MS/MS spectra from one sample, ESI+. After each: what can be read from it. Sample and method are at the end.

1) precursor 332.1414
129.100 2
148.056 1
149.059 2 C9H9O2+
189.046 4 C10H6FN2O+
191.063 7 C10H8FN2O+
192.066 2
203.062 8
204.068 10
205.075 6 C14H9N2+
215.065 1
229.075 2
231.056 34 C12H8FN2O2+
231.093 4
232.059 10
232.095 3 C13H14NO3+
239.106 1
243.089 2
245.109 23
246.113 3
249.069 4
266.126 1
269.156 1
288.150 18 C16H19FN3O+
289.153 6
290.166 1
294.125 4
295.123 2
312.129 2
314.130 38 C17H17FN3O2+
315.134 8
316.142 3
330.198 1
332.141 100 precursor
ID: C17H19FN3O3+; most likely C17H18FN3O3 as [M+H]+. No structure assigned. It comes off at 4.2 min.

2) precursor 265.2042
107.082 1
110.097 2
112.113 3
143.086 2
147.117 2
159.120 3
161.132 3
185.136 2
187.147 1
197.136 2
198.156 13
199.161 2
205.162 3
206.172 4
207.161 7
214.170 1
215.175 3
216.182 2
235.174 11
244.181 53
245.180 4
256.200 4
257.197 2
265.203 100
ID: No confident match or formula. It comes off at 4.3 min.

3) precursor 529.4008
112.112 8 C7H14N+
120.081 1
142.088 3 C7H12NO2+
145.104 1
147.116 2 C11H15+
149.130 1
154.124 2 C9H16NO+
159.117 1 C12H15+
161.129 1
197.134 2 C15H17+
207.113 1
213.162 1
253.121 2
253.193 2
254.122 1
256.210 2
271.205 1
340.265 4 C23H34NO+
341.270 3 C20H37O4+
342.275 1
358.273 14 C23H36NO2+
359.279 4
376.285 8 C23H38NO3+
377.290 1
400.283 3 C25H38NO3+
413.315 9 C26H41N2O2+
414.321 4
418.294 2 C25H40NO4+
427.335 2 C27H43N2O2+
428.338 2
429.348 2 C27H45N2O2+
430.350 2 C31H44N+
487.353 35 C29H47N2O4+
488.354 13
489.363 1
529.401 100 precursor
ID: C32H53N2O4, seen as [M]+; assigned to Rocuronium, C=CC[N+]1(C2CC3C4CCC5CC(O)C(N6CCOCC6)CC5(C)C4CCC3(C)C2OC(C)=O)CCCC1. Likely class: Steroids and steroid derivatives. It comes off at 4.4 min.
Chance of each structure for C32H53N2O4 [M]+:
- Rocuronium, C=CC[N+]1(C2CC3C4CCC5CC(O)C(N6CCOCC6)CC5(C)C4CCC3(C)C2OC(C)=O)CCCC1 (92%)
- something else (8%)

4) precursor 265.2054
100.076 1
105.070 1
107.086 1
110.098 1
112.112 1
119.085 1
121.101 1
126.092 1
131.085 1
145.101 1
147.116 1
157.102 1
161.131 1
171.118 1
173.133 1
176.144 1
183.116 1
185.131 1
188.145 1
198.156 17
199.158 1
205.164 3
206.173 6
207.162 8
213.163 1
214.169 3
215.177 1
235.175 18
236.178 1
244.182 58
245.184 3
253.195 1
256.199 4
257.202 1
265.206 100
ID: Not annotated. It comes off at 4.4 min.

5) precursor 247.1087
115.055 6 C9H7+
116.055 4
117.056 4 C5H9O3+
118.065 17 C8H8N+ from *c1c[nH]c2ccccc12
119.069 4
130.065 46 C9H8N+ indolylmethyl (quinolinium)
131.070 7
132.081 41 C9H10N+ from *Cc1c[nH]c2ccccc12
133.084 5
142.067 17 C10H8N+
143.072 14 C7H11O3+
144.080 12 C10H10N+
146.060 61 C9H8NO+
147.065 6
156.077 4
157.075 3
158.085 4
159.092 100 C10H11N2+ tryptophan immonium
160.095 9
169.077 8 C11H9N2+
170.061 31 C11H8NO+
171.062 4
183.090 8
184.077 2
187.088 16 C11H11N2O+
188.071 99 C11H10NO2+ from *C(Cc1c[nH]c2ccccc12)C(=O)O
189.074 12
201.103 83 C12H13N2O+
202.105 10
205.097 28 C11H13N2O2+
206.102 3
211.085 5 C13H11N2O+
229.094 8
230.082 5 C13H12NO3+
247.106 6 precursor
ID: N-Acetyltryptophan, C13H14N2O3, [M+H]+, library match (level 2). SMILES CC(=O)NC(Cc1c[nH]c2ccccc12)C(=O)O. It comes off at 4.5 min.

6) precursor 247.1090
115.054 6 C9H7+
117.059 4
118.065 21 C8H8N+ from *c1c[nH]c2ccccc12
119.067 3
130.065 43 C9H8N+ indolylmethyl (quinolinium)
131.068 4
132.081 54 C9H10N+ from *Cc1c[nH]c2ccccc12
133.085 2
142.066 19 C10H8N+
143.071 13 C7H11O3+
144.045 2
144.080 17 C10H10N+
145.086 2
146.060 67 C9H8NO+
147.062 5
158.084 6
159.092 98 C10H11N2+ tryptophan immonium
160.076 5 C10H10NO+
160.095 13
169.077 3 C11H9N2+
170.059 31 C11H8NO+
171.063 3
183.090 3
184.076 3
187.087 18 C11H11N2O+
188.072 100 C11H10NO2+ from *C(Cc1c[nH]c2ccccc12)C(=O)O
189.074 8
190.075 2
201.103 67 C12H13N2O+
202.106 7
205.098 23 C11H13N2O2+
206.101 2
211.088 3 C13H11N2O+
229.096 6 C13H13N2O2+
230.078 2
247.107 4 precursor
ID: [M+H]+ of N-Acetyltryptophan (C13H14N2O3); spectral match. CC(=O)NC(Cc1c[nH]c2ccccc12)C(=O)O. It comes off at 4.5 min.

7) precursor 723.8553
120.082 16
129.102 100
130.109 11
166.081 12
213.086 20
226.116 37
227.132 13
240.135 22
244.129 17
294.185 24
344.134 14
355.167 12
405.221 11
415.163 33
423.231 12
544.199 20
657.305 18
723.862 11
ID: No confident match or formula. It comes off at 4.6 min.

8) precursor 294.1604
155.073 6
169.088 10
170.096 63 C12H12N+
171.098 8
182.096 4 C13H12N+
184.111 45 C13H14N+
212.106 11 C14H14NO+ from *CC1CCc2c(c3ccccc3n2C)C1=O
213.110 5
294.161 100 precursor
ID: [M+H]+ of ondansetron (C18H19N3O); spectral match. Cc1nccn1CC1CCc2c(c3ccccc3n2C)C1=O. It comes off at 4.6 min.

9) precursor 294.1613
167.074 4
168.081 6 C12H10N+
169.088 7
170.097 56 C12H12N+
171.067 11
171.099 12
182.097 5 C13H12N+
183.102 3
184.112 45 C13H14N+
185.114 12
212.106 17 C14H14NO+ from *CC1CCc2c(c3ccccc3n2C)C1=O
213.108 5
294.161 100 precursor
ID: Neutral formula C18H19N3O ([M+H]+); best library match ondansetron, SMILES Cc1nccn1CC1CCc2c(c3ccccc3n2C)C1=O. It comes off at 4.7 min.

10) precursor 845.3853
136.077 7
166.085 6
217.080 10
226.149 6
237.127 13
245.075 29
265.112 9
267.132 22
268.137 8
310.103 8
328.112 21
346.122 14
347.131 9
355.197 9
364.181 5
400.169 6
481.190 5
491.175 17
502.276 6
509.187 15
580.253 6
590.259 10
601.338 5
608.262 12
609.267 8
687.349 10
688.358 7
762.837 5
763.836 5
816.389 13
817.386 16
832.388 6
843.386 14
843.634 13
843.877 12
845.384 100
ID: Unassigned. It comes off at 4.7 min.

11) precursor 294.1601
155.072 4
167.073 3
169.090 7
170.097 39 C12H12N+
171.069 7
171.100 8
184.112 46 C13H14N+
185.115 6
212.108 9 C14H14NO+ from *CC1CCc2c(c3ccccc3n2C)C1=O
294.161 100 precursor
ID: [M+H]+, C18H19N3O, Cc1nccn1CC1CCc2c(c3ccccc3n2C)C1=O, ondansetron [level 2]. It comes off at 4.7 min.

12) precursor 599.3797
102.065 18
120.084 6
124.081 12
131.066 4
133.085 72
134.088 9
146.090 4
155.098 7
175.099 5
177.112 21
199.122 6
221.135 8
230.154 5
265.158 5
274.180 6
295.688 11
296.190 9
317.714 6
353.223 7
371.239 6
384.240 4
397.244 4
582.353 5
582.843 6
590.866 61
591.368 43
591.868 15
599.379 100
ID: Unassigned. It comes off at 5.1 min.

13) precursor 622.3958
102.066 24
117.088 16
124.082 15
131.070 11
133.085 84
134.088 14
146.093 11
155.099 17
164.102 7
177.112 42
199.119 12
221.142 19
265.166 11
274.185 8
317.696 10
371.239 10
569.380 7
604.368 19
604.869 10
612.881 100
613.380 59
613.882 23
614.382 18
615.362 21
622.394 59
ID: Unknown. It comes off at 5.1 min.

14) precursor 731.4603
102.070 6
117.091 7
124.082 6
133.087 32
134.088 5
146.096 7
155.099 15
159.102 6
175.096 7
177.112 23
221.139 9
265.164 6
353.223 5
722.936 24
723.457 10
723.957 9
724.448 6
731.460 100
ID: Unknown. It comes off at 5.3 min.

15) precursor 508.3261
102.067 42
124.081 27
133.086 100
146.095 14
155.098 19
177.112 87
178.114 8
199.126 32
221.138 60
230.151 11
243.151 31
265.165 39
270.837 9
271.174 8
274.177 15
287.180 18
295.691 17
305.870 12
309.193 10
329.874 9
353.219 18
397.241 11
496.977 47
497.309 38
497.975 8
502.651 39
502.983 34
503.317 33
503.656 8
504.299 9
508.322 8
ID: Unknown. It comes off at 5.3 min.

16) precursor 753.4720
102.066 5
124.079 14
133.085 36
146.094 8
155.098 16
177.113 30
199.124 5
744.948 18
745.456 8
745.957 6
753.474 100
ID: Unknown. It comes off at 5.3 min.

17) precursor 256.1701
151.053 1
152.062 19
153.066 2
165.071 22
166.077 9
167.087 100 C13H11+
168.089 13
169.093 1
ID: Composition C17H22NO+; not identified further. It comes off at 5.3 min.

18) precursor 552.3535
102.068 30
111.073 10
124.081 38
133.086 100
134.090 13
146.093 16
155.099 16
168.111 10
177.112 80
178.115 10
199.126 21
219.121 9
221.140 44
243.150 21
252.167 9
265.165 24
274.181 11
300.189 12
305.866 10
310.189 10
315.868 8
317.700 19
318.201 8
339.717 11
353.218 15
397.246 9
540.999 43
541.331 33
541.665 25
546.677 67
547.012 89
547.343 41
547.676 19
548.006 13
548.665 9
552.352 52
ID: Unassigned. It comes off at 5.4 min.

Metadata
Sample origin: Homo sapiens
Mass spectrometer: maXis
Extract: ethyl acetate:methanol:water 2:2:1
Clinical group: cystic fibrosis
Material: lung tissue
Data set: Cystic Fibrosis Human lung tissue
